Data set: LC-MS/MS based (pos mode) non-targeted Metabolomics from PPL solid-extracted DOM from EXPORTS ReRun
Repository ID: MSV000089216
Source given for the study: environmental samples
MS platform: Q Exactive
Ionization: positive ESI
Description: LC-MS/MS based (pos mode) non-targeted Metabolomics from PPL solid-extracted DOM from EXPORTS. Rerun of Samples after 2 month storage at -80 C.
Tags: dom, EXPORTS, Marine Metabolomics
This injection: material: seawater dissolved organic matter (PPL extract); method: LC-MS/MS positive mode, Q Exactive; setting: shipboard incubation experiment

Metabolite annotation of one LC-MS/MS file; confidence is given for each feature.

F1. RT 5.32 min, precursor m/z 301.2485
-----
	69.0705 ... 142 <C5H9+>
	86.0968 ... 134 <C5H12N+>
	88.1124 ... 121 <C5H14N+>
	100.0759 ... 83 <C5H10NO+>
	111.0441 ... 148 <C6H7O2+>
	128.0708 ... 282 <C6H10NO2+>
	140.0705 ... 76 <C7H10NO2+>
	157.1009 ... 111 <C12H13+>
	168.1382 ... 216 <C10H18NO+>
	169.1008 ... 75
	170.1538 ... 715 <C10H20NO+>
	185.0952 ... 82
	185.1322 ... 72
	195.1170 ... 87
	196.1333 ... 562
	198.1488 ... 1000 <C11H20NO2+>
	199.1135 ... 92
	209.1317 ... 82
	213.0915 ... 95
	213.1275 ... 90
	214.1439 ... 176 <C11H20NO3+>
	227.1058 ... 71
	227.1437 ... 100
	241.1211 ... 121
	255.1019 ... 73
	255.1371 ... 178
	283.2380 ... 238 <C16H31N2O2+>
	301.2467 ... 78 <precursor>
-----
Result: C16H33N2O3+; most likely C16H32N2O3 as [M+H]+. No structure assigned.

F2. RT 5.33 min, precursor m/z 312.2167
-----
	57.0705 ... 67 <C4H9+>
	74.0970 ... 1000 <C4H12N+>
	218.0248 ... 116
	303.3369 ... 37
-----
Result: Ion formula C17H30NO4+; adduct and structure open.
Structure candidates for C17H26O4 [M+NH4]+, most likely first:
Embelin, CCCCCCCCCCCC1=C(O)C(=O)C=C(O)C1=O: 0.30
not listed: 0.70

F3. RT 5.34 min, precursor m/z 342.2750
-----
	55.0549 ... 64 <C4H7+>
	58.0294 ... 40
	71.0862 ... 67 <C5H11+>
	74.0970 ... 148 <C4H12N+>
	83.0861 ... 408 <C6H11+>
	85.0653 ... 58 <C5H9O+>
	88.1126 ... 146 <C5H14N+>
	100.1126 ... 76 <C6H14N+>
	128.1072 ... 766 <C7H14NO+>
	145.1337 ... 125 <C7H17N2O+>
	170.1539 ... 774 <C10H20NO+>
	198.1489 ... 1000 <C11H20NO2+>
	226.1913 ... 42 <C12H24N3O+>
	227.1750 ... 63 <C12H23N2O2+>
	254.1865 ... 35
	255.1703 ... 345 <C13H23N2O3+>
	314.2798 ... 61
	324.2655 ... 57 <C18H34N3O2+>
	342.2785 ... 173 <precursor>
-----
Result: Ion formula C18H36N3O3+; adduct and structure open.

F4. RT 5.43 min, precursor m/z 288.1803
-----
	69.0705 ... 146 <C5H9+>
	83.0497 ... 33
	96.0812 ... 348 <C6H10N+>
	97.0652 ... 61 <C6H9O+>
	111.0443 ... 139 <C6H7O2+>
	114.0916 ... 1000 <C6H12NO+>
	115.0755 ... 63 <C6H11O2+>
	129.0911 ... 179 <C7H13O2+>
	143.0704 ... 40
	146.1176 ... 123 <C7H16NO2+>
	178.1226 ... 75 <C11H16NO+>
	180.1382 ... 33
	206.1175 ... 184 <C12H16NO2+>
	224.1280 ... 256 <C12H18NO3+>
	228.1593 ... 200 <C12H22NO3+>
	256.1542 ... 124 <C13H22NO4+>
-----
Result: C14H26NO5+; most likely C14H25NO5 as [M+H]+. No structure assigned. Class: Fatty Acyls.
Structure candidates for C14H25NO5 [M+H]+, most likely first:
COC(=O)CCCCCNC(=O)CCCCCC(=O)O (in silico): 0.10
COC(=O)CCCCCNC(=O)CCCCC(=O)OC (in silico): 0.05
not listed: 0.85

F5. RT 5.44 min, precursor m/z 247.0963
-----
	95.0494 ... 78 <C6H7O+>
	121.0286 ... 380 <C7H5O2+>
	125.0597 ... 87 <C7H9O2+>
	131.0857 ... 198 <C10H11+>
	135.0805 ... 466 <C9H11O+>
	145.0648 ... 210 <C10H9O+>
	145.1008 ... 125 <C11H13+>
	147.0803 ... 97 <C10H11O+>
	153.0548 ... 184 <C8H9O3+>
	159.0804 ... 794 <C11H11O+>
	159.1168 ... 130 <C12H15+>
	161.0962 ... 106 <C11H13O+>
	173.0599 ... 123 <C11H9O2+>
	173.0965 ... 110 <C12H13O+>
	173.1325 ... 128
	187.0753 ... 1000 <C12H11O2+>
	187.1121 ... 137
	188.0831 ... 758 <C12H12O2+•>
	191.1065 ... 161 <C12H15O2+>
	201.0909 ... 113 <C13H13O2+>
	201.1266 ... 152
	202.1231 ... 97
	215.0699 ... 577 <C13H11O3+>
	218.2349 ... 87
	219.1008 ... 235
	230.1171 ... 101
	233.0808 ... 260 <C13H13O4+>
	247.0959 ... 913 <precursor>
-----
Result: Ion formula C14H15O4+; adduct and structure open. Possibly formed in the source.
